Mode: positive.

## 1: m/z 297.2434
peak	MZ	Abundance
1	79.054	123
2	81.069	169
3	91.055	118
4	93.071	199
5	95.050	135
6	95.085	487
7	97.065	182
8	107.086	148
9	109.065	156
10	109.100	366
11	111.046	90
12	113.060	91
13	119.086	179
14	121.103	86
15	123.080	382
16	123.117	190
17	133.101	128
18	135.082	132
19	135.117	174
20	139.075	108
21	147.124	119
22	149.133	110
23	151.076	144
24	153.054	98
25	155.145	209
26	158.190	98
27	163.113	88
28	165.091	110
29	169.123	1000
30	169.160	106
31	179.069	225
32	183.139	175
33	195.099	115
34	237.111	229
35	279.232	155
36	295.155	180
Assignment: Ion formula C18H33O3+; adduct and structure open. (p = 1.00). Retention 411 s.
Assigned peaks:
- m/z 279.232 C18H31O2+ (H2O lost)
- m/z 183.139 C11H19O2+
- m/z 169.160 C11H21O+
- m/z 169.123 C10H17O2+
- m/z 163.113 C11H15O+
- m/z 155.145 C10H19O+
- m/z 151.076 C9H11O2+
- m/z 149.133 C11H17+
- m/z 139.075 C8H11O2+
- m/z 135.117 C10H15+
- m/z 135.082 C9H11O+
- m/z 133.101 C10H13+
- m/z 123.117 C9H15+
- m/z 119.086 C9H11+
- m/z 113.060 C6H9O2+
- m/z 111.046 C6H7O2+
- m/z 109.100 C8H13+
- m/z 109.065 C7H9O+
- m/z 107.086 C8H11+
- m/z 97.065 C6H9O+
- m/z 95.085 C7H11+
- m/z 95.050 C6H7O+
- m/z 93.071 C7H9+
- m/z 91.055 C7H7+
- m/z 81.069 C6H9+
- m/z 79.054 C6H7+

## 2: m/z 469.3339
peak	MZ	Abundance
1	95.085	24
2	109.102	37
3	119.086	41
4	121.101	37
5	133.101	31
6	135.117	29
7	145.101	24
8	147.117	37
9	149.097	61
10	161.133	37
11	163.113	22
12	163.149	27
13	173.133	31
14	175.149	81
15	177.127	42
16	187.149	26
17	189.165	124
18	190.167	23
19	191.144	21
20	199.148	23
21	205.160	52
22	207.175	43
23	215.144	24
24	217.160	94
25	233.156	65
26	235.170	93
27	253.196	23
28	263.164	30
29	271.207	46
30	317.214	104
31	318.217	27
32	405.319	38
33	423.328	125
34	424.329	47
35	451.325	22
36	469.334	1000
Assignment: Ion formula C30H45O4+; adduct and structure open. (p = 1.00). Retention 420 s.
Assigned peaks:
- m/z 469.334 C30H45O4+ precursor
- m/z 451.325 C30H43O3+ (H2O lost)
- m/z 423.328 C29H43O2+ (CH2O2 lost)
- m/z 405.319 C29H41O+ (CH2O2 + H2O lost)
- m/z 317.214 C20H29O3+
- m/z 271.207 C19H27O+
- m/z 263.164 C16H23O3+
- m/z 253.196 C19H25+
- m/z 235.170 C15H23O2+
- m/z 233.156 C15H21O2+
- m/z 217.160 C15H21O+
- m/z 215.144 C15H19O+
- m/z 207.175 C14H23O+
- m/z 205.160 C14H21O+
- m/z 199.148 C15H19+
- m/z 191.144 C13H19O+
- m/z 189.165 C14H21+
- m/z 187.149 C14H19+
- m/z 177.127 C12H17O+
- m/z 175.149 C13H19+
- m/z 173.133 C13H17+
- m/z 163.149 C12H19+
- m/z 163.113 C11H15O+
- m/z 161.133 C12H17+
- m/z 149.097 C10H13O+
- m/z 147.117 C11H15+
- m/z 145.101 C11H13+
- m/z 135.117 C10H15+
- m/z 133.101 C10H13+
- m/z 119.086 C9H11+
- m/z 109.102 C8H13+
- m/z 95.085 C7H11+

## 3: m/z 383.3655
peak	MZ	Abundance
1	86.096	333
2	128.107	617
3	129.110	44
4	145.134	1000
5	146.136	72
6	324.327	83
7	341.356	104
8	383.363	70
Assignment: Ion C23H47N2O2+, likely [M+H]+ of C23H46N2O2; structure open. (p = 0.98). Retention 449 s.
Possible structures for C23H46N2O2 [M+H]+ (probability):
- 0.19 CCCCCCCCCCCCCCCC(=O)NCCCCCNC(C)=O (in silico)
- 0.81 not listed
Assigned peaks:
- m/z 383.363 C23H47N2O2+ precursor
- m/z 341.356 C21H45N2O+ (C2H2O lost)
- m/z 324.327 C21H42NO+ (C2H5NO lost)
- m/z 145.134 C7H17N2O+
- m/z 128.107 C7H14NO+
- m/z 86.096 C5H12N+

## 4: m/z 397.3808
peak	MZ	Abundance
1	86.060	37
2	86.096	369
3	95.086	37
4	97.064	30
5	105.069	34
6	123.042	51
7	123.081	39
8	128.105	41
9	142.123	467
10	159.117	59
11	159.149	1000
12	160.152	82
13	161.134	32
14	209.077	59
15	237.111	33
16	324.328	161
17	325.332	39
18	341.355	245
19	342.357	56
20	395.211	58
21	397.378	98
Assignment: Ion C24H49N2O2+, likely [M+H]+ of C24H48N2O2; structure open. (p = 0.93). Retention 462 s.
Possible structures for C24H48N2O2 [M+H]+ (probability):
- 0.13 CCCCCCCCCCCCCCCC(=O)NCCCCCNC(=O)CC (in silico)
- 0.87 not listed
Assigned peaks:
- m/z 397.378 C24H49N2O2+ precursor
- m/z 341.355 C21H45N2O+ (C3H4O lost)
- m/z 324.328 C21H42NO+ (C3H7NO lost)
- m/z 159.149 C8H19N2O+
- m/z 159.117 C12H15+
- m/z 142.123 C8H16NO+
- m/z 128.105 C7H14NO+
- m/z 86.096 C5H12N+

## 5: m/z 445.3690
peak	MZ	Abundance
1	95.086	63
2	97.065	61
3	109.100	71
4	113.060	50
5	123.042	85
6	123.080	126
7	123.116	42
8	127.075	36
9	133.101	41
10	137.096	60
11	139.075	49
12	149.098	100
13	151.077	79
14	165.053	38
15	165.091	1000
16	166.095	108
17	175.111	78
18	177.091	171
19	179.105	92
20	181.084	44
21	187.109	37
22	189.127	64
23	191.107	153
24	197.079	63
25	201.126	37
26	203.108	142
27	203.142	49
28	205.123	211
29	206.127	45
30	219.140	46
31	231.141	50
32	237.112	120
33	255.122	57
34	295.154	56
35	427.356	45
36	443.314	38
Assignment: Ion formula C29H49O3+; adduct and structure open. Likely class: Prenol lipids. (p = 1.00). Retention 483 s.
Assigned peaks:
- m/z 427.356 C29H47O2+ (H2O lost)
- m/z 231.141 C15H19O2+
- m/z 219.140 C14H19O2+
- m/z 205.123 C13H17O2+
- m/z 203.142 C14H19O+
- m/z 203.108 C13H15O2+
- m/z 191.107 C12H15O2+
- m/z 189.127 C13H17O+
- m/z 181.084 C10H13O3+
- m/z 179.105 C11H15O2+
- m/z 177.091 C11H13O2+
- m/z 175.111 C12H15O+
- m/z 165.091 C10H13O2+
- m/z 151.077 C9H11O2+
- m/z 149.098 C10H13O+
- m/z 139.075 C8H11O2+
- m/z 137.096 C9H13O+
- m/z 133.101 C10H13+
- m/z 123.116 C9H15+
- m/z 113.060 C6H9O2+
- m/z 109.100 C8H13+
- m/z 97.065 C6H9O+
- m/z 95.086 C7H11+

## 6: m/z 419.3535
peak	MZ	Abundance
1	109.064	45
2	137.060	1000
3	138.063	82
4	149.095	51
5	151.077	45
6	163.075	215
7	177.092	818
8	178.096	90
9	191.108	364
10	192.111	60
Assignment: Ion formula C27H47O3+; adduct and structure open. Likely class: Prenol lipids. (p = 1.00). Retention 497 s.
Assigned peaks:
- m/z 191.108 C12H15O2+
- m/z 177.092 C11H13O2+
- m/z 163.075 C10H11O2+
- m/z 151.077 C9H11O2+
- m/z 149.095 C10H13O+
- m/z 137.060 C8H9O2+
- m/z 109.064 C7H9O+

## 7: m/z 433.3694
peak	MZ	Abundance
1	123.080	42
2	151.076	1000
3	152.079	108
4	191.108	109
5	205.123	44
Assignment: Ion C28H49O3+, likely [M+H]+ of C28H48O3; structure open. Likely class: Prenol lipids. (p = 0.96). Retention 516 s.
Possible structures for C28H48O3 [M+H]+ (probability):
- 0.30 13'-Hydroxy-gamma-tocopherol, Cc1c(O)cc2c(c1C)OC(C)(CCCC(C)CCCC(C)CCCC(C)CO)CC2
- 0.04 Cc1cc(O)c(C)c2c1OC(C)(CCCC(C)CCCC(C)CCCC(C)CO)CC2 (in silico)
- 0.66 not listed
Assigned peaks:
- m/z 205.123 C13H17O2+
- m/z 191.108 C12H15O2+
- m/z 151.076 C9H11O2+

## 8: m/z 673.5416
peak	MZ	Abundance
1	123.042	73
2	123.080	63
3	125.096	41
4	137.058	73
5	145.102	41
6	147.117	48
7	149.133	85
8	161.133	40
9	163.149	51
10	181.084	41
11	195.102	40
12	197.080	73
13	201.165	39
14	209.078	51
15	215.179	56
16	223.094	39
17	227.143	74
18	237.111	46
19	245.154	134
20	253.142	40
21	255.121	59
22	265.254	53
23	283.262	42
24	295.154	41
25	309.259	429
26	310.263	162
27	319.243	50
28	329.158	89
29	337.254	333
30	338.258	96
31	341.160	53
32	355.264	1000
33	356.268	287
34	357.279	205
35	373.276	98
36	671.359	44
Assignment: Ion C42H73O6+, likely [M+H]+ of C42H72O6; structure open. Likely class: Steroids and steroid derivatives. (p = 0.93). Retention 571 s.
Possible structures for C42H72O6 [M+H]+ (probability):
- 0.09 CCCCCCC(O)CCCCCCCCCCC(=O)OC1CCC2(C)C(CCC3C2CC(=O)C2(C)C(C(C)CCC(=O)O)CCC32)C1 (in silico)
- 0.07 CCCCCCCCC=CCCCCCCCC(=O)OC1CCC2(C)C(C1)CC(O)C1C2CC(O)C2(C)C(C(C)CCC(=O)O)CCC12
- 0.84 not listed
Assigned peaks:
- m/z 373.276 C24H37O3+
- m/z 357.279 C24H37O2+
- m/z 355.264 C24H35O2+
- m/z 337.254 C24H33O+
- m/z 319.243 C24H31+
- m/z 309.259 C23H33+
- m/z 295.154 C16H23O5+
- m/z 283.262 C18H35O2+
- m/z 265.254 C18H33O+
- m/z 255.121 C13H19O5+
- m/z 253.142 C14H21O4+
- m/z 245.154 C16H21O2+
- m/z 237.111 C13H17O4+
- m/z 227.143 C16H19O+
- m/z 215.179 C16H23+
- m/z 197.080 C10H13O4+
- m/z 195.102 C11H15O3+
- m/z 181.084 C10H13O3+
- m/z 163.149 C12H19+
- m/z 161.133 C12H17+
- m/z 149.133 C11H17+
- m/z 147.117 C11H15+
- m/z 145.102 C11H13+
- m/z 125.096 C8H13O+

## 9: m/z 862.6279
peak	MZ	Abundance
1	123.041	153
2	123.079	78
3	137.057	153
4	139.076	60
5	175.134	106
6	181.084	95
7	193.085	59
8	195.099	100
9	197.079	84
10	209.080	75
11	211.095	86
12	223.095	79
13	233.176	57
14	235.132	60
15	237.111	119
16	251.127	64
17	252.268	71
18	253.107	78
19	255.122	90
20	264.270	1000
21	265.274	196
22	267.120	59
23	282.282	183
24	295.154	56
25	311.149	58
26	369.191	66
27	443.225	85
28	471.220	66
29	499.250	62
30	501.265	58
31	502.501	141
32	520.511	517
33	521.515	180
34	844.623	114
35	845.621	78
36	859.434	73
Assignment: Ion C46H88NO13+, likely [M+H]+ of C46H87NO13; structure open. Likely class: Sphingolipids. (p = 0.98). Retention 572 s.
Assigned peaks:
- m/z 844.623 C46H86NO12+ (H2O lost)
- m/z 520.511 C34H66NO2+
- m/z 502.501 C34H64NO+
- m/z 369.191 C19H29O7+
- m/z 311.149 C16H23O6+
- m/z 295.154 C16H23O5+
- m/z 282.282 C18H36NO+
- m/z 267.120 C14H19O5+
- m/z 264.270 C18H34N+
- m/z 255.122 C13H19O5+
- m/z 253.107 C13H17O5+
- m/z 252.268 C17H34N+
- m/z 251.127 C14H19O4+
- m/z 237.111 C13H17O4+
- m/z 235.132 C14H19O3+
- m/z 233.176 C12H25O4+
- m/z 223.095 C12H15O4+
- m/z 211.095 C11H15O4+
- m/z 209.080 C11H13O4+
- m/z 197.079 C10H13O4+
- m/z 195.099 C11H15O3+
- m/z 193.085 C11H13O3+
- m/z 181.084 C10H13O3+
- m/z 175.134 C9H19O3+
- m/z 139.076 C8H11O2+

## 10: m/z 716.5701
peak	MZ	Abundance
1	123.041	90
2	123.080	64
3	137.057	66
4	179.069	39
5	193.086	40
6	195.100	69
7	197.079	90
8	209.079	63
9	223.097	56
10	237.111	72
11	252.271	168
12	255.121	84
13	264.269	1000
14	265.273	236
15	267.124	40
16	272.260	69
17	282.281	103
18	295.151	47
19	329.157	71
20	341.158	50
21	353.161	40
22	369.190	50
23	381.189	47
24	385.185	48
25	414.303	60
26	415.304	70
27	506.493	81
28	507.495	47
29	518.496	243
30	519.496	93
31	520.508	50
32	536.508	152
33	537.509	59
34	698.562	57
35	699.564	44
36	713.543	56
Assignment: [M+H]+ of HexCer 34:1;O3, C40H77NO9. (p = 0.91). Retention 582 s.
Assigned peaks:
- m/z 698.562 C40H76NO8+ (H2O lost)
- m/z 536.508 C34H66NO3+
- m/z 520.508 C34H66NO2+
- m/z 519.496 C38H63+
- m/z 518.496 C34H64NO2+
- m/z 507.495 C37H63+
- m/z 506.493 C33H64NO2+
- m/z 415.304 C23H43O6+
- m/z 385.185 C19H29O8+
- m/z 369.190 C19H29O7+
- m/z 353.161 C18H25O7+
- m/z 341.158 C17H25O7+
- m/z 282.281 C18H36NO+
- m/z 272.260 C16H34NO2+
- m/z 264.269 C18H34N+
- m/z 255.121 C13H19O5+
- m/z 252.271 C17H34N+
- m/z 237.111 C13H17O4+
- m/z 223.097 C12H15O4+
- m/z 209.079 C11H13O4+
- m/z 197.079 C10H13O4+
- m/z 195.100 C11H15O3+
- m/z 193.086 C11H13O3+

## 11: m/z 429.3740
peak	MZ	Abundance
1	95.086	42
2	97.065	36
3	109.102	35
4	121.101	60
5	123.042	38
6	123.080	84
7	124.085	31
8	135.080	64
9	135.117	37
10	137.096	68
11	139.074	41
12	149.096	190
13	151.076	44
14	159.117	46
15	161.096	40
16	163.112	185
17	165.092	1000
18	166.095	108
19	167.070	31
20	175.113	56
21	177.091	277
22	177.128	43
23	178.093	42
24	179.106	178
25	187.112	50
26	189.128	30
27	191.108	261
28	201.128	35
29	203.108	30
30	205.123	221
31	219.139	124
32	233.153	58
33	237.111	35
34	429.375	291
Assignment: Ion formula C29H49O2+; adduct and structure open. Likely class: Prenol lipids. (p = 0.99). Retention 598 s.
Possible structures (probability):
- 0.12 Cc1c(C)c2c(c(C)c1O)C=CC(C)(CCCC(C)CCCC(C)CCCC(C)C)O2 as [M+H]+
- 0.09 Tocopherylquinone, CC1=C(C)C(=O)C(CCC(C)(O)CCCC(C)CCCC(C)CCCC(C)C)=C(C)C1=O as [M+H-H2O]+
- 0.04 Cc1c(C)c2c(c(C)c1O)CCC(C)(CCCC(C)CCCC(C)CCCC(C)(C)O)O2 as [M+H-H2O]+
- 0.03 13-hydroxy-alpha-tocopherol, Cc1c(C)c2c(c(C)c1O)CCC(C)(CCCC(C)CCCC(C)CCCC(C)CO)O2 as [M+H-H2O]+
- 0.72 not listed
Assigned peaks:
- m/z 429.375 C29H49O2+ precursor
- m/z 233.153 C15H21O2+
- m/z 219.139 C14H19O2+
- m/z 205.123 C13H17O2+
- m/z 191.108 C12H15O2+
- m/z 187.112 C13H15O+
- m/z 179.106 C11H15O2+
- m/z 177.128 C12H17O+
- m/z 177.091 C11H13O2+
- m/z 175.113 C12H15O+
- m/z 165.092 C10H13O2+
- m/z 163.112 C11H15O+
- m/z 161.096 C11H13O+
- m/z 159.117 C12H15+
- m/z 151.076 C9H11O2+
- m/z 149.096 C10H13O+
- m/z 139.074 C8H11O2+
- m/z 137.096 C9H13O+
- m/z 135.080 C9H11O+
- m/z 95.086 C7H11+

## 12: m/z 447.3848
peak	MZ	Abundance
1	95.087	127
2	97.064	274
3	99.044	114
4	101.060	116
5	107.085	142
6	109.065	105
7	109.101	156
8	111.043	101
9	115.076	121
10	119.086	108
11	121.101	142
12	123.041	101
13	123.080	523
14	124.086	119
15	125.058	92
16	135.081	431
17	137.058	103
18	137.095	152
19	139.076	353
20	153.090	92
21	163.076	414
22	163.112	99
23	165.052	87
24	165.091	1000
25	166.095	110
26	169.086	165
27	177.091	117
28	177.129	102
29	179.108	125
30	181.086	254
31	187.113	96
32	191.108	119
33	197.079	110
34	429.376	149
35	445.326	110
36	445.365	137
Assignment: Ion formula C29H51O3+; adduct and structure open. Likely class: Prenol lipids. (p = 1.00). Retention 627 s.
Assigned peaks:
- m/z 429.376 C29H49O2+ (H2O lost)
- m/z 191.108 C12H15O2+
- m/z 187.113 C13H15O+
- m/z 181.086 C10H13O3+
- m/z 179.108 C11H15O2+
- m/z 177.129 C12H17O+
- m/z 177.091 C11H13O2+
- m/z 169.086 C9H13O3+
- m/z 165.091 C10H13O2+
- m/z 163.112 C11H15O+
- m/z 163.076 C10H11O2+
- m/z 153.090 C9H13O2+
- m/z 139.076 C8H11O2+
- m/z 137.095 C9H13O+
- m/z 135.081 C9H11O+
- m/z 125.058 C7H9O2+
- m/z 119.086 C9H11+
- m/z 115.076 C6H11O2+
- m/z 111.043 C6H7O2+
- m/z 109.101 C8H13+
- m/z 109.065 C7H9O+
- m/z 107.085 C8H11+
- m/z 101.060 C5H9O2+
- m/z 99.044 C5H7O2+
- m/z 97.064 C6H9O+
- m/z 95.087 C7H11+

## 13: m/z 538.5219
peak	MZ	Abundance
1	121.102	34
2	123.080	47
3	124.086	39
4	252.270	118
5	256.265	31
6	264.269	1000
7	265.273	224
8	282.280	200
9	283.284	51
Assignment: [M+H]+ of Cer 18:1;O2/16:0, C34H67NO3 (rule-based lipid annotation). Retention 653 s.
Assigned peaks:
- m/z 282.280 C18H36NO+
- m/z 264.269 C18H34N+
- m/z 252.270 C17H34N+

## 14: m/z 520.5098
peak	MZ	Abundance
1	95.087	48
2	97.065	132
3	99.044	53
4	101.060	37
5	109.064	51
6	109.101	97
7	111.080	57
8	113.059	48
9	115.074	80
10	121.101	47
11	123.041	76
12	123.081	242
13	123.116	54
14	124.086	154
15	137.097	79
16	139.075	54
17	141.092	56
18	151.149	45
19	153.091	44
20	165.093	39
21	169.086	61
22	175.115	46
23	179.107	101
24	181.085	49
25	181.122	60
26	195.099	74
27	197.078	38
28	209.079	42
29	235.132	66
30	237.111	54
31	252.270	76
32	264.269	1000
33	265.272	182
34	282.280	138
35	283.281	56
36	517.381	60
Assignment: Level 3: Cer 18:1;O2/16:0 | C34H67NO3 | [M+H-H2O]+. Retention 653 s.
Assigned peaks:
- m/z 282.280 C18H36NO+
- m/z 264.269 C18H34N+
- m/z 252.270 C17H34N+
- m/z 181.122 C11H17O2+
- m/z 179.107 C11H15O2+
- m/z 153.091 C9H13O2+
- m/z 151.149 C11H19+
- m/z 141.092 C8H13O2+
- m/z 139.075 C8H11O2+
- m/z 137.097 C9H13O+
- m/z 123.116 C9H15+
- m/z 115.074 C6H11O2+
- m/z 113.059 C6H9O2+
- m/z 111.080 C7H11O+
- m/z 109.101 C8H13+
- m/z 109.064 C7H9O+
- m/z 99.044 C5H7O2+
- m/z 97.065 C6H9O+
- m/z 95.087 C7H11+

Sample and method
Organism or sample type: Homo sapiens
Mass spectrometer: maXis
This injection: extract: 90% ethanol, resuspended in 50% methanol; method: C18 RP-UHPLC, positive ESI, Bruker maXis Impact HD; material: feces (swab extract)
Study: feeding study
